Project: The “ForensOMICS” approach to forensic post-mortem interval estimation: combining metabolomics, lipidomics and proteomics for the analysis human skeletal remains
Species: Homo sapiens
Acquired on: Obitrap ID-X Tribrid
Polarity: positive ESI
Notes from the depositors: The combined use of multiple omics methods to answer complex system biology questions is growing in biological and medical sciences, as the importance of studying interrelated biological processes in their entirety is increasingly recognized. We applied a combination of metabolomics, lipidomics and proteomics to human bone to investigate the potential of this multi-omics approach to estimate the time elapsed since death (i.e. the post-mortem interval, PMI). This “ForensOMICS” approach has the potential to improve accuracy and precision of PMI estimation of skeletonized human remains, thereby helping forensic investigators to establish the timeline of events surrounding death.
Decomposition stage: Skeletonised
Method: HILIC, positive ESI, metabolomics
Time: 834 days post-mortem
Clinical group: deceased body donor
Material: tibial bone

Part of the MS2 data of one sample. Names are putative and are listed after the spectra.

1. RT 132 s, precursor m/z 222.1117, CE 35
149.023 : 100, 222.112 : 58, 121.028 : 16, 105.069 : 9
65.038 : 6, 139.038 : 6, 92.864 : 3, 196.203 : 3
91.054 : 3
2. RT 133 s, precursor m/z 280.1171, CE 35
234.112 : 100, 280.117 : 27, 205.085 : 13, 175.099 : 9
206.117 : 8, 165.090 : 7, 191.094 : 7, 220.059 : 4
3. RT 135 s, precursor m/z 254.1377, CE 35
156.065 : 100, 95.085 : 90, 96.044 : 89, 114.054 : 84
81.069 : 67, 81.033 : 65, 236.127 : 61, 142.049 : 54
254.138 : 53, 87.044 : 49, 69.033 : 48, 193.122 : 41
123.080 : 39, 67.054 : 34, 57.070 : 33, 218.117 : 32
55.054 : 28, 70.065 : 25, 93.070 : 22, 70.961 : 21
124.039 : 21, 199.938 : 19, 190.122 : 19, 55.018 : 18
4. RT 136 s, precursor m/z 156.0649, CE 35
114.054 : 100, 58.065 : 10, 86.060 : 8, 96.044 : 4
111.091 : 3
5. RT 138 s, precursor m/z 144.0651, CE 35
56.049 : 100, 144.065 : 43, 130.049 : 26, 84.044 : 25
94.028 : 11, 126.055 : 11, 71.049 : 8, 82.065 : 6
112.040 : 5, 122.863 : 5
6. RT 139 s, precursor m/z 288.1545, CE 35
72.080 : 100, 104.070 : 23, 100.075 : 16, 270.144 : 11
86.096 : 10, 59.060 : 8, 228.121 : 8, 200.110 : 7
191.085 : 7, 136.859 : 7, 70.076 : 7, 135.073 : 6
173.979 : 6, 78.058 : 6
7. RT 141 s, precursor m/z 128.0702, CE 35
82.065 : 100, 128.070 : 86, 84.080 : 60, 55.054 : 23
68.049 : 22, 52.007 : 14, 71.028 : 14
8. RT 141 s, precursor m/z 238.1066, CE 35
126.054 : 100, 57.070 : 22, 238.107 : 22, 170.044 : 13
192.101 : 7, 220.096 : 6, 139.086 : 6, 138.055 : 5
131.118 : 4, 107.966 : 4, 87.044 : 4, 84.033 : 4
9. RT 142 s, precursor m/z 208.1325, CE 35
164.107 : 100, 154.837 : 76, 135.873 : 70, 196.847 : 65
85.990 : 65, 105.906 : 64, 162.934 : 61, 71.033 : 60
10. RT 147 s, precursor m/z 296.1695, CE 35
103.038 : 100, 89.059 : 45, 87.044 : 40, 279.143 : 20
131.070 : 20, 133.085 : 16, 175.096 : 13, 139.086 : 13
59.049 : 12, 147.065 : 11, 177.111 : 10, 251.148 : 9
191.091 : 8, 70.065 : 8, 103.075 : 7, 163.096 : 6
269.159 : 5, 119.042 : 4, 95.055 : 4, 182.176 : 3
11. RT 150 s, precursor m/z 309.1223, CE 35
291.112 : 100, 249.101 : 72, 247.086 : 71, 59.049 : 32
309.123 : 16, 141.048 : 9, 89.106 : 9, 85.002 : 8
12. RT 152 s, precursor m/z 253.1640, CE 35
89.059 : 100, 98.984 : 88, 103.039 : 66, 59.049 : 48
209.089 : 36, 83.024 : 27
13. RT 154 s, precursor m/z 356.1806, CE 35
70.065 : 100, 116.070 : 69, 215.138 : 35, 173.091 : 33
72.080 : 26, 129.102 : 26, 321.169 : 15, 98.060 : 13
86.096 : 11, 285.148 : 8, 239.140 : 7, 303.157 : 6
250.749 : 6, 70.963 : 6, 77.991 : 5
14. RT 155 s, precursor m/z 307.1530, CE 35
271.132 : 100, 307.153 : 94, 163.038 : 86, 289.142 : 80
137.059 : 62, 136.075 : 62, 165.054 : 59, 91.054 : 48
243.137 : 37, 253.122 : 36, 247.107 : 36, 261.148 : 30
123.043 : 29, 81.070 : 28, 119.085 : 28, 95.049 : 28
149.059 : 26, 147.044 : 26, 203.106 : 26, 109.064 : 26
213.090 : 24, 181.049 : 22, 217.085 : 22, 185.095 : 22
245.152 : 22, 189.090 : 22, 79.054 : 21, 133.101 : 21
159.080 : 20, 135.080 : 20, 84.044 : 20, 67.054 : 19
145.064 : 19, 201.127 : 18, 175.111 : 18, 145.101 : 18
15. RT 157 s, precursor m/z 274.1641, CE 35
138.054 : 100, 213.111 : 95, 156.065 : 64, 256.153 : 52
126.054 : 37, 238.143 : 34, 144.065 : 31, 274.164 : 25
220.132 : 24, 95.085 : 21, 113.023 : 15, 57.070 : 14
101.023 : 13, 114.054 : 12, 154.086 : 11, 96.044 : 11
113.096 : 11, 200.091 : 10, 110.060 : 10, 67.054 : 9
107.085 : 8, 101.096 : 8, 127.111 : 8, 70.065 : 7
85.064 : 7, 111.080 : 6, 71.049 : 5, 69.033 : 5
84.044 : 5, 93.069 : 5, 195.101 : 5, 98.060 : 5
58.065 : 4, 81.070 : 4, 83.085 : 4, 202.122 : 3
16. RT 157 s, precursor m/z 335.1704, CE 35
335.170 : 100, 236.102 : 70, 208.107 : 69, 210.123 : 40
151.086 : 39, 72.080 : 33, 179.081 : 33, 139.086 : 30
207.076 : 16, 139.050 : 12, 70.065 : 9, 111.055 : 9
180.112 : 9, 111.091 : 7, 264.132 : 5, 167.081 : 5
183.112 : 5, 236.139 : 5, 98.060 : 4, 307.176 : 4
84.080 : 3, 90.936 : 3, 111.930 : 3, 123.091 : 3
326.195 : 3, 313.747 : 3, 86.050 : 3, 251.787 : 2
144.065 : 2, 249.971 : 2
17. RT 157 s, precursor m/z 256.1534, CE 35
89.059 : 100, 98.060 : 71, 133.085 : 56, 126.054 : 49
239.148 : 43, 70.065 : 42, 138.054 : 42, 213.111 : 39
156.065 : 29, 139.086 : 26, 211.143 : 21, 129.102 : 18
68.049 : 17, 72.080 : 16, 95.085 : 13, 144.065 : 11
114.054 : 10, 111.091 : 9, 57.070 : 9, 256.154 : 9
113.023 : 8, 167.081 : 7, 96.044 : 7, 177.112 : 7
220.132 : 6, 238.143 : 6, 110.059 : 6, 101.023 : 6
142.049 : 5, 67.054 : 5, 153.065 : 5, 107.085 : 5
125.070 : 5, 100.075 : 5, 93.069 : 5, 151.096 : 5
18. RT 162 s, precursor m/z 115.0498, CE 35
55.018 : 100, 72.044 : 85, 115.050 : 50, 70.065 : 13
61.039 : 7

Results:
1 (222.1117): The ion is C12H16NO3+.
Assigned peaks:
m/z 222.112 C12H16NO3+ precursor
m/z 149.023 C8H5O3+ (loss of C4H11N)
m/z 139.038 C7H7O3+ (loss of C5H9N)
m/z 121.028 C7H5O2+
m/z 105.069 C8H9+
m/z 65.038 C5H5+
2 (280.1171): Ion C14H18NO5+, likely [M+H]+ of C14H17NO5; structure open. Estimated probability 0.94.
Assigned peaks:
m/z 280.117 C14H18NO5+ precursor
m/z 234.112 C13H16NO3+ (loss of CH2O2)
m/z 220.059 C11H10NO4+ (loss of C3H8O)
m/z 206.117 C12H16NO2+ (loss of C2H2O3)
m/z 205.085 C12H13O3+ (loss of C2H5NO2)
m/z 165.090 C10H13O2+
Structure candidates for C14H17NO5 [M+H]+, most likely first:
COc1cc2c(cc1OC)CC(=O)N(CC(=O)O)CC2 (in silico) 0.10
COc1cc2c(cc1OC)C1(O)COCC(=O)N1CC2 0.04
other 0.86
3 (254.1377): The ion is C13H20NO4+. Estimated probability 1.00.
Assigned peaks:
m/z 254.138 C13H20NO4+ precursor
m/z 236.127 C13H18NO3+ (loss of H2O)
m/z 218.117 C13H16NO2+ (loss of 2 H2O)
m/z 193.122 C12H17O2+ (loss of CH3NO2)
m/z 190.122 C12H16NO+ (loss of CH2O2 + H2O)
m/z 156.065 C7H10NO3+ (loss of C6H10O)
m/z 142.049 C6H8NO3+
m/z 124.039 C6H6NO2+
m/z 123.080 C8H11O+
m/z 114.054 C5H8NO2+
m/z 96.044 C5H6NO+
m/z 95.085 C7H11+
m/z 93.070 C7H9+
m/z 87.044 C4H7O2+
m/z 81.069 C6H9+
m/z 81.033 C5H5O+
m/z 70.065 C4H8N+
m/z 69.033 C4H5O+
m/z 67.054 C5H7+
m/z 57.070 C4H9+
m/z 55.054 C4H7+
m/z 55.018 C3H3O+
4 (156.0649): The ion is C7H10NO3+. Estimated probability 0.99.
Assigned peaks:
m/z 114.054 C5H8NO2+ (loss of C2H2O)
m/z 96.044 C5H6NO+ (loss of C2H4O2)
m/z 86.060 C4H8NO+ (loss of C3H2O2)
m/z 58.065 C3H8N+ (loss of C4H2O3)
5 (144.0651): The ion is C6H10NO3+.
Assigned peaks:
m/z 144.065 C6H10NO3+ precursor
m/z 130.049 C5H8NO3+ (loss of CH2)
m/z 126.055 C6H8NO2+ (loss of H2O)
m/z 112.040 C5H6NO2+ (loss of CH4O)
m/z 94.028 C5H4NO+ (loss of CH6O2)
m/z 84.044 C4H6NO+ (loss of C2H4O2)
m/z 82.065 C5H8N+ (loss of CH2O3)
m/z 71.049 C4H7O+ (loss of C2H3NO2)
m/z 56.049 C3H6N+ (loss of C3H4O3)
6 (288.1545): Ion C12H22N3O5+, likely [M+H]+ of C12H21N3O5; structure open. Class: Carboxylic acids and derivatives.
Assigned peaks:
m/z 270.144 C12H20N3O4+ (loss of H2O)
m/z 228.121 C11H18NO4+ (loss of CH4N2O)
m/z 104.070 C4H10NO2+
m/z 100.075 C5H10NO+
m/z 86.096 C5H12N+
m/z 72.080 C4H10N+
m/z 59.060 C2H7N2+
7 (128.0702): The ion is C6H10NO2+. May be an in-source fragment. Estimated probability 1.00.
Assigned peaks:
m/z 128.070 C6H10NO2+ precursor
m/z 84.080 C5H10N+ (loss of CO2)
m/z 82.065 C5H8N+ (loss of CH2O2)
m/z 68.049 C4H6N+ (loss of C2H4O2)
m/z 55.054 C4H7+ (loss of C2H3NO2)
8 (238.1066): Ion C12H16NO4+, likely [M+H]+ of C12H15NO4; structure open. Estimated probability 0.83.
Assigned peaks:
m/z 238.107 C12H16NO4+ precursor
m/z 220.096 C12H14NO3+ (loss of H2O)
m/z 192.101 C11H14NO2+ (loss of CH2O2)
m/z 170.044 C7H8NO4+ (loss of C5H8)
m/z 138.055 C7H8NO2+
m/z 126.054 C6H8NO2+
m/z 57.070 C4H9+
Structure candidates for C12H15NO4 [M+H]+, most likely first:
CC1=CC(=O)C2(OC2C(=O)CC(C)C)C(=O)N1 0.41
Fruit rot toxin A, CCC(C)C(=O)C1OC12C(=O)C=C(C)N=C2O 0.14
Isoflavipucine, Cc1cc2c(c(O)n1)OC(C(=O)CC(C)C)O2 0.08
other 0.37
9 (208.1325): Not annotated.
10 (296.1695): The ion is C12H26NO7+. Estimated probability 0.91.
Assigned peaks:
m/z 279.143 C12H23O7+ (loss of NH3)
m/z 269.159 C11H25O7+ (loss of HCN)
m/z 251.148 C11H23O6+ (loss of CH3NO)
m/z 191.091 C8H15O5+
m/z 177.111 C8H17O4+
m/z 175.096 C8H15O4+
m/z 163.096 C7H15O4+
m/z 147.065 C6H11O4+
m/z 133.085 C6H13O3+
m/z 131.070 C6H11O3+
m/z 103.075 C5H11O2+
m/z 103.038 C4H7O3+
m/z 89.059 C4H9O2+
m/z 87.044 C4H7O2+
m/z 59.049 C3H7O+
11 (309.1223): Ion C18H17N2O3+, likely [M+H]+ of C18H16N2O3; structure open.
Assigned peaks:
m/z 309.123 C18H17N2O3+ precursor
m/z 291.112 C18H15N2O2+ (loss of H2O)
m/z 249.101 C16H13N2O+ (loss of C2H4O2)
m/z 247.086 C16H11N2O+ (loss of C2H6O2)
m/z 59.049 C3H7O+
12 (253.1640): Ion C11H25O6+, likely [M+H]+ of C11H24O6; structure open. Class: Organooxygen compounds. Estimated probability 0.95.
Assigned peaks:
m/z 103.039 C4H7O3+
m/z 89.059 C4H9O2+
m/z 59.049 C3H7O+
Structure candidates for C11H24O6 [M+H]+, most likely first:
2,5,8,11,14-Pentaoxahexadecan-16-ol, COCCOCCOCCOCCOCCO 0.09
COCCOCCOCOCCOCCOC 0.03
other 0.88
13 (356.1806): Tentative composition C16H26N3O6+. Estimated probability 0.68.
Assigned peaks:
m/z 215.138 C10H19N2O3+
m/z 173.091 C7H13N2O3+
m/z 129.102 C6H13N2O+
m/z 116.070 C5H10NO2+
m/z 98.060 C5H8NO+
m/z 86.096 C5H12N+
m/z 72.080 C4H10N+
m/z 70.065 C4H8N+
14 (307.1530): The ion is C17H23O5+. Estimated probability 1.00.
Assigned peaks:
m/z 307.153 C17H23O5+ precursor
m/z 289.142 C17H21O4+ (loss of H2O)
m/z 271.132 C17H19O3+ (loss of 2 H2O)
m/z 261.148 C16H21O3+ (loss of CH2O2)
m/z 253.122 C17H17O2+ (loss of 3 H2O)
m/z 245.152 C16H21O2+ (loss of CH2O3)
m/z 243.137 C16H19O2+ (loss of CH2O2 + H2O)
m/z 217.085 C13H13O3+ (loss of C4H10O2)
m/z 213.090 C14H13O2+ (loss of C3H10O3)
m/z 203.106 C13H15O2+
m/z 201.127 C14H17O+
m/z 189.090 C12H13O2+
m/z 185.095 C13H13O+
m/z 181.049 C9H9O4+
m/z 175.111 C12H15O+
m/z 165.054 C9H9O3+
m/z 163.038 C9H7O3+
m/z 159.080 C11H11O+
m/z 149.059 C9H9O2+
m/z 147.044 C9H7O2+
m/z 145.101 C11H13+
m/z 145.064 C10H9O+
m/z 137.059 C8H9O2+
m/z 135.080 C9H11O+
m/z 133.101 C10H13+
m/z 123.043 C7H7O2+
m/z 119.085 C9H11+
m/z 109.064 C7H9O+
m/z 95.049 C6H7O+
m/z 91.054 C7H7+
m/z 81.070 C6H9+
m/z 79.054 C6H7+
m/z 67.054 C5H7+
15 (274.1641): The ion is C13H24NO5+. Estimated probability 0.92.
Assigned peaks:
m/z 274.164 C13H24NO5+ precursor
m/z 256.153 C13H22NO4+ (loss of H2O)
m/z 238.143 C13H20NO3+ (loss of 2 H2O)
m/z 220.132 C13H18NO2+ (loss of 3 H2O)
m/z 213.111 C11H17O4+ (loss of C2H7NO)
m/z 200.091 C9H14NO4+ (loss of C4H10O)
m/z 195.101 C11H15O3+ (loss of C2H9NO2)
m/z 156.065 C7H10NO3+
m/z 154.086 C8H12NO2+
m/z 144.065 C6H10NO3+
m/z 138.054 C7H8NO2+
m/z 127.111 C8H15O+
m/z 126.054 C6H8NO2+
m/z 114.054 C5H8NO2+
m/z 113.096 C7H13O+
m/z 113.023 C5H5O3+
m/z 111.080 C7H11O+
m/z 110.060 C6H8NO+
m/z 107.085 C8H11+
m/z 101.096 C6H13O+
m/z 101.023 C4H5O3+
m/z 98.060 C5H8NO+
m/z 96.044 C5H6NO+
m/z 95.085 C7H11+
m/z 93.069 C7H9+
m/z 85.064 C5H9O+
m/z 84.044 C4H6NO+
m/z 71.049 C4H7O+
m/z 70.065 C4H8N+
m/z 69.033 C4H5O+
m/z 67.054 C5H7+
m/z 58.065 C3H8N+
m/z 57.070 C4H9+
16 (335.1704): Ion C16H23N4O4+, likely [M+H]+ of C16H22N4O4; structure open.
Assigned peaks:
m/z 335.170 C16H23N4O4+ precursor
m/z 307.176 C15H23N4O3+ (loss of CO)
m/z 264.132 C13H18N3O3+ (loss of C3H5NO)
m/z 236.139 C12H18N3O2+ (loss of C4H5NO2)
m/z 236.102 C11H14N3O3+ (loss of C5H9NO)
m/z 210.123 C10H16N3O2+
m/z 208.107 C10H14N3O2+
m/z 207.076 C10H11N2O3+
m/z 183.112 C9H15N2O2+
m/z 180.112 C9H14N3O+
m/z 179.081 C9H11N2O2+
m/z 167.081 C8H11N2O2+
m/z 151.086 C8H11N2O+
m/z 139.086 C7H11N2O+
m/z 139.050 C6H7N2O2+
m/z 111.091 C6H11N2+
m/z 111.055 C5H7N2O+
m/z 98.060 C5H8NO+
m/z 84.080 C5H10N+
m/z 72.080 C4H10N+
m/z 70.065 C4H8N+
17 (256.1534): The ion is C13H22NO4+. Estimated probability 0.96.
Assigned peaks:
m/z 256.154 C13H22NO4+ precursor
m/z 238.143 C13H20NO3+ (loss of H2O)
m/z 220.132 C13H18NO2+ (loss of 2 H2O)
m/z 213.111 C11H17O4+ (loss of C2H5N)
m/z 177.112 C8H17O4+ (loss of C5H5N)
m/z 156.065 C7H10NO3+
m/z 151.096 C6H15O4+
m/z 144.065 C6H10NO3+
m/z 142.049 C6H8NO3+
m/z 138.054 C7H8NO2+
m/z 133.085 C6H13O3+
m/z 126.054 C6H8NO2+
m/z 114.054 C5H8NO2+
m/z 113.023 C5H5O3+
m/z 110.059 C6H8NO+
m/z 107.085 C8H11+
m/z 101.023 C4H5O3+
m/z 100.075 C5H10NO+
m/z 98.060 C5H8NO+
m/z 96.044 C5H6NO+
m/z 95.085 C7H11+
m/z 93.069 C7H9+
m/z 89.059 C4H9O2+
m/z 72.080 C4H10N+
m/z 70.065 C4H8N+
m/z 68.049 C4H6N+
m/z 67.054 C5H7+
m/z 57.070 C4H9+
18 (115.0498): Ion C4H7N2O2+, likely [M+H]+ of C4H6N2O2; structure open.
Assigned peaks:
m/z 115.050 C4H7N2O2+ precursor
m/z 72.044 C3H6NO+ (loss of HNCO)
m/z 55.018 C3H3O+ (loss of CH4N2O)
Structure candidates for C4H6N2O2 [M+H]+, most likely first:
N-carbamoylprop-2-enamide, C=CC(=O)NC(N)=O 0.12
5,6-Dihydrouracil, O=C1CCNC(=O)N1 0.07
other 0.81
